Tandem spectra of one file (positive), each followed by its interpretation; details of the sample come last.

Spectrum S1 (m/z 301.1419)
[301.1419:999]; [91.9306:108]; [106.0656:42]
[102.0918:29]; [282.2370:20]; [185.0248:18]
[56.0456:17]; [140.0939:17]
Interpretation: Not annotated. Observed at 7.2 min.

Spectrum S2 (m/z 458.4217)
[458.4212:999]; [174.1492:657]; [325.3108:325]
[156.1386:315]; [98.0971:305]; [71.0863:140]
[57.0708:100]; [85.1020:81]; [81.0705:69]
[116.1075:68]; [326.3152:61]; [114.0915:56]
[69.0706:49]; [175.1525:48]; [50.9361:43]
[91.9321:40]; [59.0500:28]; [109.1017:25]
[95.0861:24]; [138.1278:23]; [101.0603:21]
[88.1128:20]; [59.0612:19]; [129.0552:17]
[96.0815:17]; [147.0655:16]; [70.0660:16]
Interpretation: Composition C27H56NO4+; not identified further. Class: Fatty Acyls. Observed at 7.2 min.
Peaks: m/z 57.0708 C4H9+; m/z 59.0500 C3H7O+; m/z 69.0706 C5H9+; m/z 71.0863 C5H11+; m/z 81.0705 C6H9+; m/z 85.1020 C6H13+; m/z 98.0971 C6H12N+; m/z 114.0915 C6H12NO+; m/z 116.1075 C6H14NO+; m/z 156.1386 C9H18NO+; m/z 174.1492 C9H20NO2+; m/z 325.3108 C21H41O2+ (loss of C6H15NO2); m/z 458.4212 C27H56NO4+ (precursor)

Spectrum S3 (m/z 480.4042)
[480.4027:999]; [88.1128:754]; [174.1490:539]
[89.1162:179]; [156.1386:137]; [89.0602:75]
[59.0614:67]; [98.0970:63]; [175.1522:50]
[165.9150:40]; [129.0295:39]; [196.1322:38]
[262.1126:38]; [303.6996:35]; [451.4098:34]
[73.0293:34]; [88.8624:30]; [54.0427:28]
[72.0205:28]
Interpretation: Composition C27H55NNaO4+; not identified further. Class: Fatty Acyls. This ion alone may not settle the call. Observed at 7.3 min.
Peaks: m/z 73.0293 C3H5O2+; m/z 88.1128 C5H14N+; m/z 98.0970 C6H12N+; m/z 156.1386 C9H18NO+; m/z 174.1490 C9H20NO2+; m/z 196.1322 C9H19NNaO2+; m/z 480.4027 C27H55NNaO4+ (precursor)

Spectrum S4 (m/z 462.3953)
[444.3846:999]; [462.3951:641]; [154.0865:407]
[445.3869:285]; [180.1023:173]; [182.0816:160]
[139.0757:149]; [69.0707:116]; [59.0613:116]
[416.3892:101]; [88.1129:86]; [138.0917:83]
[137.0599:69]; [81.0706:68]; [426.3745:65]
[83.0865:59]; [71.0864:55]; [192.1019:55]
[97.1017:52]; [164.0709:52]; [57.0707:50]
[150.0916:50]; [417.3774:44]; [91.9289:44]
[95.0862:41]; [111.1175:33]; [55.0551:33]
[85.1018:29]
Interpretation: Composition C29H52NO3+; not identified further. Observed at 7.3 min.
Peaks: m/z 57.0707 C4H9+; m/z 69.0707 C5H9+; m/z 71.0864 C5H11+; m/z 81.0706 C6H9+; m/z 83.0865 C6H11+; m/z 88.1129 C5H14N+; m/z 95.0862 C7H11+; m/z 97.1017 C7H13+; m/z 137.0599 C8H9O2+; m/z 138.0917 C8H12NO+; m/z 139.0757 C8H11O2+; m/z 150.0916 C9H12NO+; m/z 154.0865 C8H12NO2+; m/z 164.0709 C9H10NO2+; m/z 180.1023 C10H14NO2+; m/z 182.0816 C9H12NO3+; m/z 192.1019 C11H14NO2+; m/z 416.3892 C28H50NO+ (loss of CH2O2); m/z 417.3774 C28H49O2+ (loss of CH3NO); m/z 426.3745 C29H48NO+ (loss of 2 H2O); m/z 444.3846 C29H50NO2+ (loss of H2O); m/z 462.3951 C29H52NO3+ (precursor)

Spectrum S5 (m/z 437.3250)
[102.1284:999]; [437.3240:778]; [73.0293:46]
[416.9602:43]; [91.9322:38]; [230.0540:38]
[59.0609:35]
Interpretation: No confident match or formula. Observed at 7.3 min.

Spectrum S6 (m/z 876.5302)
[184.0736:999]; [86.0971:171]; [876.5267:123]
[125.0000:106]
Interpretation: Not annotated. Observed at 7.4 min.

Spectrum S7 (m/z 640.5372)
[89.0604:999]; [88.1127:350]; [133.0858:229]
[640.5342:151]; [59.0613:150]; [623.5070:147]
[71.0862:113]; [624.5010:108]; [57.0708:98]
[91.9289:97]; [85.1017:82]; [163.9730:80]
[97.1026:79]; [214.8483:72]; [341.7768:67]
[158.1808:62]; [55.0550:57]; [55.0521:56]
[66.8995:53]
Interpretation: Composition C34H74NO9+; not identified further. Class: Organooxygen compounds. Observed at 7.6 min.
Peaks: m/z 55.0550 C4H7+; m/z 57.0708 C4H9+; m/z 71.0862 C5H11+; m/z 85.1017 C6H13+; m/z 97.1026 C7H13+; m/z 623.5070 C34H71O9+ (loss of NH3); m/z 640.5342 C34H74NO9+ (precursor)

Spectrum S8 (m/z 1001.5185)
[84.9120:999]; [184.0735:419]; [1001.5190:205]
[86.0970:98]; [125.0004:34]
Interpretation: No confident match or formula. Observed at 7.6 min.

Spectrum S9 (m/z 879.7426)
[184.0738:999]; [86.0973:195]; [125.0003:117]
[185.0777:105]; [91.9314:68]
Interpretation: Unknown. Observed at 7.7 min.

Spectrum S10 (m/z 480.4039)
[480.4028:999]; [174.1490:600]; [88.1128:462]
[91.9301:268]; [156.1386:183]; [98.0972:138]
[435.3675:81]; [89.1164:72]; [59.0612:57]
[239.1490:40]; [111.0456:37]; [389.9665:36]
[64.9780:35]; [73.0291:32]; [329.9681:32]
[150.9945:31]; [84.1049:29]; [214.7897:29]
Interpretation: Composition C27H55NNaO4+; not identified further. Class: Fatty Acyls. This ion alone may not settle the call. Observed at 7.9 min.
Peaks: m/z 73.0291 C3H5O2+; m/z 88.1128 C5H14N+; m/z 98.0972 C6H12N+; m/z 111.0456 C6H7O2+; m/z 156.1386 C9H18NO+; m/z 174.1490 C9H20NO2+; m/z 480.4028 C27H55NNaO4+ (precursor)

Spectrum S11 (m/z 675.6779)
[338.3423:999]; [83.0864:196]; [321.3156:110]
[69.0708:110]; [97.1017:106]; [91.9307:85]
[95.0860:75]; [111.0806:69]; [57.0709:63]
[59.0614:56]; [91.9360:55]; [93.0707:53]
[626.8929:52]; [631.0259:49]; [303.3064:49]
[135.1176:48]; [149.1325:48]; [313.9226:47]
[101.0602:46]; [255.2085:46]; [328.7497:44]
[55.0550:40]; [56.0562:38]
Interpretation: Composition C44H87N2O2+; not identified further. Class: Fatty Acyls. Observed at 8.2 min.
Peaks: m/z 57.0709 C4H9+; m/z 59.0614 C2H7N2+; m/z 69.0708 C5H9+; m/z 83.0864 C6H11+; m/z 93.0707 C7H9+; m/z 95.0860 C7H11+; m/z 97.1017 C7H13+; m/z 101.0602 C5H9O2+; m/z 111.0806 C7H11O+; m/z 135.1176 C10H15+; m/z 149.1325 C11H17+; m/z 255.2085 C14H27N2O2+; m/z 303.3064 C22H39+; m/z 321.3156 C22H41O+; m/z 338.3423 C22H44NO+

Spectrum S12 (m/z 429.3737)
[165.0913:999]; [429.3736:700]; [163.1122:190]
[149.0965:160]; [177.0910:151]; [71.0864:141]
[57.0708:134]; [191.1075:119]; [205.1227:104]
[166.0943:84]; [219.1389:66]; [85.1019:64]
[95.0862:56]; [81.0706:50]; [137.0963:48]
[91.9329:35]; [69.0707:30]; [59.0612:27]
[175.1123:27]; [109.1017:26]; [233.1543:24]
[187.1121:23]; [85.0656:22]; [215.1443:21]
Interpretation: Composition C29H49O2+; not identified further. Class: Prenol lipids. Observed at 8.2 min.
Structure candidates for C29H48O2 [M+H]+, most likely first: Cc1c(C)c2c(c(C)c1O)CCC(C)(C=CCC(C)CCCC(C)CCCC(C)C)O2: 0.26; something else: 0.74
Peaks: m/z 57.0708 C4H9+; m/z 71.0864 C5H11+; m/z 81.0706 C6H9+; m/z 85.1019 C6H13+; m/z 95.0862 C7H11+; m/z 137.0963 C9H13O+; m/z 149.0965 C10H13O+; m/z 163.1122 C11H15O+; m/z 165.0913 C10H13O2+; m/z 177.0910 C11H13O2+; m/z 191.1075 C12H15O2+; m/z 205.1227 C13H17O2+; m/z 219.1389 C14H19O2+; m/z 429.3736 C29H49O2+ (precursor)

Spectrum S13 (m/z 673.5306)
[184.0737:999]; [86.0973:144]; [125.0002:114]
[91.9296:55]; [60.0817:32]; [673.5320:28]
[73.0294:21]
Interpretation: Level 3: SM 32:2;O2 | C37H73N2O6P | [M+H]+. Only the total of carbons and double bonds is known. Observed at 8.3 min.
Peaks: m/z 86.0973 C5H12N+; m/z 184.0737 C5H15NO4P+; m/z 673.5320 C37H74N2O6P+ (precursor)

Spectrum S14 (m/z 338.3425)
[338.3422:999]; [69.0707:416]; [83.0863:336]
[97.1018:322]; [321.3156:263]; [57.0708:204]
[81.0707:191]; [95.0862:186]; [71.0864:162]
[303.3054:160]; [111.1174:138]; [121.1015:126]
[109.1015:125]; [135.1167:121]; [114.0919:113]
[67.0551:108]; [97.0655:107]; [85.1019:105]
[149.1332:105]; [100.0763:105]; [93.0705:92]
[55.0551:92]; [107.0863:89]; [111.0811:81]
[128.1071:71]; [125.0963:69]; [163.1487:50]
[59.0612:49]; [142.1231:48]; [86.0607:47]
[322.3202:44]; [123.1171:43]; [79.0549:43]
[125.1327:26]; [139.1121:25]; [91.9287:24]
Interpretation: C22H43NO, seen as [M+H]+: FA 22:1 amide. Compound class: fatty acid amide. Observed at 8.3 min.
Peaks: m/z 55.0551 C4H7+; m/z 57.0708 C4H9+; m/z 67.0551 C5H7+; m/z 69.0707 C5H9+; m/z 71.0864 C5H11+; m/z 79.0549 C6H7+; m/z 81.0707 C6H9+; m/z 83.0863 C6H11+; m/z 85.1019 C6H13+; m/z 86.0607 C4H8NO+; m/z 93.0705 C7H9+; m/z 95.0862 C7H11+; m/z 97.0655 C6H9O+; m/z 97.1018 C7H13+; m/z 100.0763 C5H10NO+; m/z 107.0863 C8H11+; m/z 109.1015 C8H13+; m/z 111.0811 C7H11O+; m/z 111.1174 C8H15+; m/z 114.0919 C6H12NO+; m/z 121.1015 C9H13+; m/z 123.1171 C9H15+; m/z 125.0963 C8H13O+; m/z 125.1327 C9H17+; m/z 128.1071 C7H14NO+; m/z 135.1167 C10H15+; m/z 139.1121 C9H15O+ (loss of C13H29N); m/z 142.1231 C8H16NO+ (loss of C14H28); m/z 149.1332 C11H17+ (loss of C11H27NO); m/z 163.1487 C12H19+ (loss of C10H25NO); m/z 303.3054 C22H39+ (loss of H2O + NH3); m/z 321.3156 C22H41O+ (loss of NH3); m/z 338.3422 C22H44NO+ (precursor)

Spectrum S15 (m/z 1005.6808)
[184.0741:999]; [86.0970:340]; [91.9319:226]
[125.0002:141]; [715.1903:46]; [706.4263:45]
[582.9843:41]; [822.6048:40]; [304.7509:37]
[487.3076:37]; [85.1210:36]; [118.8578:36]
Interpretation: No confident match or formula. Observed at 8.3 min.

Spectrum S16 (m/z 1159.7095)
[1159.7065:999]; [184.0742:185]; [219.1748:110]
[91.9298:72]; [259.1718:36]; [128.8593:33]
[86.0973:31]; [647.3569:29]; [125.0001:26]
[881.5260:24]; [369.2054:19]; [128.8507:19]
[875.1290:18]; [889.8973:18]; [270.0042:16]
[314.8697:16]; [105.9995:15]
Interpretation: No annotation. Observed at 8.4 min.

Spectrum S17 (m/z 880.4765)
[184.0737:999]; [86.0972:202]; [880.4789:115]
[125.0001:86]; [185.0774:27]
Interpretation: No annotation. Observed at 8.4 min.

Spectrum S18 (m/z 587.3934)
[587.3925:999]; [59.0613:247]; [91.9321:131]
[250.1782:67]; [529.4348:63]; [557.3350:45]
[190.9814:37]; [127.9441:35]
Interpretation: Not annotated. Observed at 8.4 min.

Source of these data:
Species: Homo sapiens
Acquired on: Q-Exactive
Study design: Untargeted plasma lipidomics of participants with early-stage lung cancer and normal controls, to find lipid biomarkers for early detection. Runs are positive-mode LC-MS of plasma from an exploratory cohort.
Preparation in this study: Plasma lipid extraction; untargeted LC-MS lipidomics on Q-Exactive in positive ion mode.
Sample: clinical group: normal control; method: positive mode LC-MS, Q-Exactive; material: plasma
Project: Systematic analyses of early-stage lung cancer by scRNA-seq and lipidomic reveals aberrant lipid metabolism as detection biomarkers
